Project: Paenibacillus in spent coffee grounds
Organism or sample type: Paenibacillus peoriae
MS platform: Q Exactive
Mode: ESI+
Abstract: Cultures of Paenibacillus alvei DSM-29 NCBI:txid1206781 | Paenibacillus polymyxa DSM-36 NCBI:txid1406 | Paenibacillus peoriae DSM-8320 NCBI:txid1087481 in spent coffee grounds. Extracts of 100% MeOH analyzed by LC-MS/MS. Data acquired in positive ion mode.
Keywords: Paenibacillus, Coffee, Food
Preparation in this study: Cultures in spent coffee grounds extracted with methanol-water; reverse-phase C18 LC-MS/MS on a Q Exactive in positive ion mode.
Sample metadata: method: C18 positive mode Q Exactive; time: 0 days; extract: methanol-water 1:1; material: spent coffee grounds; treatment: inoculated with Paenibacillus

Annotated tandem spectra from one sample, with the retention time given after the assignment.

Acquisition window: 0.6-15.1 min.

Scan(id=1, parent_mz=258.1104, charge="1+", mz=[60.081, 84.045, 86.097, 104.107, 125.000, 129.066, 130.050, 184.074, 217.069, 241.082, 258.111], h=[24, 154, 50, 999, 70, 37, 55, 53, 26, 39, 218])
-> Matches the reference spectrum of Glycero-3-phosphocholine. Formula C8H20NO6P, ion [M+H]+, structure C[N+](C)(C)CCOP(=O)([O-])OCC(O)CO. Observed at 0.7 min.
Peak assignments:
m/z 60.081 C3H10N+
m/z 86.097 C5H12N+
m/z 104.107 C5H14NO+
m/z 125.000 C2H6O4P+
m/z 184.074 C5H15NO4P+
m/z 258.111 C8H21NO6P+ precursor

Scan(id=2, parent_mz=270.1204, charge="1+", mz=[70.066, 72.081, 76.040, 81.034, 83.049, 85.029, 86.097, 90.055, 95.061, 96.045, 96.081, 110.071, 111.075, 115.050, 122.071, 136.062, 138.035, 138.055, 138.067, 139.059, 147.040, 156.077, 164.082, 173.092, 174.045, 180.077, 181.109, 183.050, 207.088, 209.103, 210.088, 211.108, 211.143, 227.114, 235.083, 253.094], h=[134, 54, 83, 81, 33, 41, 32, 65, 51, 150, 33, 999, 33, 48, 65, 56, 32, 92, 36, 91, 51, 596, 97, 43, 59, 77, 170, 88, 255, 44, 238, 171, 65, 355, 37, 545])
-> C10H16N5O4+; most likely C10H15N5O4 as [M+H]+. No structure assigned. Class: Carboxylic acids and derivatives. (p = 0.99). Observed at 0.6 min.
Peak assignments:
m/z 70.066 C4H8N+
m/z 72.081 C4H10N+
m/z 76.040 C2H6NO2+
m/z 81.034 C5H5O+
m/z 85.029 C4H5O2+
m/z 90.055 C3H8NO2+
m/z 95.061 C5H7N2+
m/z 96.045 C5H6NO+
m/z 110.071 C5H8N3+
m/z 115.050 C4H7N2O2+
m/z 122.071 C6H8N3+
m/z 136.062 C5H6N5+
m/z 138.055 C7H8NO2+
m/z 147.040 C4H7N2O4+
m/z 156.077 C6H10N3O2+
m/z 164.082 C8H10N3O+
m/z 173.092 C7H13N2O3+
m/z 180.077 C8H10N3O2+
m/z 181.109 C8H13N4O+
m/z 183.050 C6H7N4O3+
m/z 207.088 C9H11N4O2+
m/z 209.103 C9H13N4O2+
m/z 210.088 C9H12N3O3+
m/z 227.114 C9H15N4O3+
m/z 253.094 C10H13N4O4+
Candidates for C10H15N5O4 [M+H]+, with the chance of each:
NC(=O)NCCC(=O)NC(Cc1c[nH]cn1)C(=O)O (in silico) 0.23
other 0.77

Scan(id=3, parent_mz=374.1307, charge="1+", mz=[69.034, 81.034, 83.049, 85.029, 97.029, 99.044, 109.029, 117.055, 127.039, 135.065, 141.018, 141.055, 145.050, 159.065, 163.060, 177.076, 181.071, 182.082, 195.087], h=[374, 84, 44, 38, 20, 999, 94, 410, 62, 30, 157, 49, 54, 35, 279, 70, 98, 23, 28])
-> Composition C12H24NO12+; not identified further. (p = 0.91). Observed at 0.7 min.
Peak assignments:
m/z 69.034 C4H5O+
m/z 81.034 C5H5O+
m/z 83.049 C5H7O+
m/z 99.044 C5H7O2+
m/z 109.029 C6H5O2+
m/z 117.055 C5H9O3+
m/z 127.039 C6H7O3+
m/z 141.018 C6H5O4+
m/z 141.055 C7H9O3+
m/z 145.050 C6H9O4+
m/z 163.060 C6H11O5+
m/z 177.076 C7H13O5+
m/z 181.071 C6H13O6+

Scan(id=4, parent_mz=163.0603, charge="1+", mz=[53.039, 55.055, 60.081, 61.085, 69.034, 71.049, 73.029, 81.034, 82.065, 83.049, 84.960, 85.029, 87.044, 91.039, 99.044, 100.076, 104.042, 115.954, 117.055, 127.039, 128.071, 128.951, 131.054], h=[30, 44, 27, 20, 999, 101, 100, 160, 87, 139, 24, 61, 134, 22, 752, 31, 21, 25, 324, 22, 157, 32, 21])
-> Composition C6H11O5+; not identified further. (p = 1.00). Observed at 0.8 min.
Peak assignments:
m/z 55.055 C4H7+
m/z 69.034 C4H5O+
m/z 71.049 C4H7O+
m/z 73.029 C3H5O2+
m/z 81.034 C5H5O+
m/z 83.049 C5H7O+
m/z 85.029 C4H5O2+
m/z 87.044 C4H7O2+
m/z 99.044 C5H7O2+
m/z 117.055 C5H9O3+

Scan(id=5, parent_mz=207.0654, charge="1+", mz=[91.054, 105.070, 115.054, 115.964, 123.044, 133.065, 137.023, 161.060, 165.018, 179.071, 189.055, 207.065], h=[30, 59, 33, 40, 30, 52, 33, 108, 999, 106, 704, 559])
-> Composition C11H11O4+; not identified further. (p = 0.99). Observed at 4.7 min.
Peak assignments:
m/z 105.070 C8H9+
m/z 133.065 C9H9O+
m/z 161.060 C10H9O2+
m/z 165.018 C8H5O4+
m/z 179.071 C10H11O3+
m/z 189.055 C11H9O3+
m/z 207.065 C11H11O4+ precursor

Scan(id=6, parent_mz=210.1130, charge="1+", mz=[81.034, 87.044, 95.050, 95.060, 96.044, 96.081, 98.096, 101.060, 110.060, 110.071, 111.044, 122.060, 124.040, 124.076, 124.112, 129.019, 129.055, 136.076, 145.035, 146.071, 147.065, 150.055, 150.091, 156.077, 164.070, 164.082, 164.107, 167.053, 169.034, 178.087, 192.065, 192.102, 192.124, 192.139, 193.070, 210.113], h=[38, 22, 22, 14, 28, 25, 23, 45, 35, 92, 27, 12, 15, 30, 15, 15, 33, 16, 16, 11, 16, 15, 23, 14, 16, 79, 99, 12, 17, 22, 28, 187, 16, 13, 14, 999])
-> Composition C11H16NO3+; not identified further. (p = 0.99). Observed at 0.7 min.
Peak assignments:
m/z 81.034 C5H5O+
m/z 87.044 C4H7O2+
m/z 95.050 C6H7O+
m/z 96.044 C5H6NO+
m/z 96.081 C6H10N+
m/z 98.096 C6H12N+
m/z 101.060 C5H9O2+
m/z 110.060 C6H8NO+
m/z 111.044 C6H7O2+
m/z 122.060 C7H8NO+
m/z 124.040 C6H6NO2+
m/z 124.076 C7H10NO+
m/z 124.112 C8H14N+
m/z 129.055 C6H9O3+
m/z 136.076 C8H10NO+
m/z 150.055 C8H8NO2+
m/z 150.091 C9H12NO+
m/z 164.070 C9H10NO2+
m/z 164.107 C10H14NO+
m/z 178.087 C10H12NO2+
m/z 192.102 C11H14NO2+
m/z 210.113 C11H16NO3+ precursor

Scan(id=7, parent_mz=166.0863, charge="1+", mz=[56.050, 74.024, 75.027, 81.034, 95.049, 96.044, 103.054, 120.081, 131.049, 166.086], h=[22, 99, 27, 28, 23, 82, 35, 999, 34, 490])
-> Composition C9H12NO2+; not identified further. (p = 1.00). Observed at 0.7 min.
Peak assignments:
m/z 74.024 C2H4NO2+
m/z 96.044 C5H6NO+
m/z 120.081 C8H10N+
m/z 166.086 C9H12NO2+ precursor

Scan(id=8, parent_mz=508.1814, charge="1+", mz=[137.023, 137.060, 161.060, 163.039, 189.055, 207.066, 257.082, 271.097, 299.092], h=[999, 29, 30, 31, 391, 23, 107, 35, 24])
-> Ion formula probably C24H30NO11+. This ion alone may not settle the call. (p = 0.68). Observed at 4.7 min.
Peak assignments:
m/z 137.023 C7H5O3+
m/z 189.055 C11H9O3+
m/z 257.082 C15H13O4+

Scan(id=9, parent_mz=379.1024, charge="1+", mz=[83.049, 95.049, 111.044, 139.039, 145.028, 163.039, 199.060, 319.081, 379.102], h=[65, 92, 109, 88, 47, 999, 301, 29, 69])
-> Composition C18H19O9+; not identified further. (p = 0.99). Observed at 4.4 min.
Peak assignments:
m/z 83.049 C5H7O+
m/z 95.049 C6H7O+
m/z 111.044 C6H7O2+
m/z 139.039 C7H7O3+
m/z 145.028 C9H5O2+
m/z 163.039 C9H7O3+
m/z 199.060 C9H11O5+
m/z 379.102 C18H19O9+ precursor
Candidates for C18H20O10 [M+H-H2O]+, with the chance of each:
CC(=O)OC1CC(O)(C(=O)O)CC(OC(=O)C=Cc2ccc(O)c(O)c2)C1O 0.23
CC(=O)OC1C(O)CC(O)(C(=O)O)CC1OC(=O)C=Cc1ccc(O)c(O)c1 0.20
other 0.57

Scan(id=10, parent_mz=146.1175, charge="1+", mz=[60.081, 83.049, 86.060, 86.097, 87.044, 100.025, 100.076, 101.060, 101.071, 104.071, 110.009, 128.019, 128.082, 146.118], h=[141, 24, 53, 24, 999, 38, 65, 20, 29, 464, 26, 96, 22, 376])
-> Composition C7H16NO2+; not identified further. (p = 1.00). Observed at 0.6 min.
Peak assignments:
m/z 60.081 C3H10N+
m/z 86.060 C4H8NO+
m/z 87.044 C4H7O2+
m/z 100.076 C5H10NO+
m/z 104.071 C4H10NO2+
m/z 146.118 C7H16NO2+ precursor

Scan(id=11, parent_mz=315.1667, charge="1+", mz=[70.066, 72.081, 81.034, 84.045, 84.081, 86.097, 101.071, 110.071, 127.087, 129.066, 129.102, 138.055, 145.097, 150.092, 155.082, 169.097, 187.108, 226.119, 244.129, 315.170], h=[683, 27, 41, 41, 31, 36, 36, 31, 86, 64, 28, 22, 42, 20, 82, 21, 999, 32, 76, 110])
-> C13H23N4O5+; most likely C13H22N4O5 as [M+H]+. No structure assigned. Class: Polypeptides. (p = 0.96). Observed at 0.7 min.
Peak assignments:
m/z 70.066 C4H8N+
m/z 81.034 C5H5O+
m/z 84.045 C4H6NO+
m/z 127.087 C6H11N2O+
m/z 129.066 C5H9N2O2+
m/z 145.097 C6H13N2O2+
m/z 155.082 C7H11N2O2+
m/z 187.108 C8H15N2O3+
m/z 244.129 C10H18N3O4+
Candidates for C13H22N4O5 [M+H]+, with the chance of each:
CC(N)C(=O)NCC(=O)N1CCCC1C(=O)NC(C)C(=O)O (in silico) 0.21
other 0.79

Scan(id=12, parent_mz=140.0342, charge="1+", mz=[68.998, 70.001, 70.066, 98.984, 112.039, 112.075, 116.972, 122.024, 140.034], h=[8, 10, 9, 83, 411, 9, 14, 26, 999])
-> C6H6NO3+; most likely C6H5NO3 as [M+H]+. No structure assigned. (p = 0.93). Observed at 0.9 min.
Peak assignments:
m/z 112.039 C5H6NO2+
m/z 122.024 C6H4NO2+
m/z 140.034 C6H6NO3+ precursor
Candidates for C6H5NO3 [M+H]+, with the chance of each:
5-Hydroxypicolinic acid, O=C(O)c1ccc(O)cn1 0.07
3-hydroxypicolinic acid, O=C(O)c1ncccc1O 0.04
3-hydroxy-4-oxo-1H-pyridine-2-carbaldehyde, O=Cc1[nH]ccc(=O)c1O 0.03
other 0.86
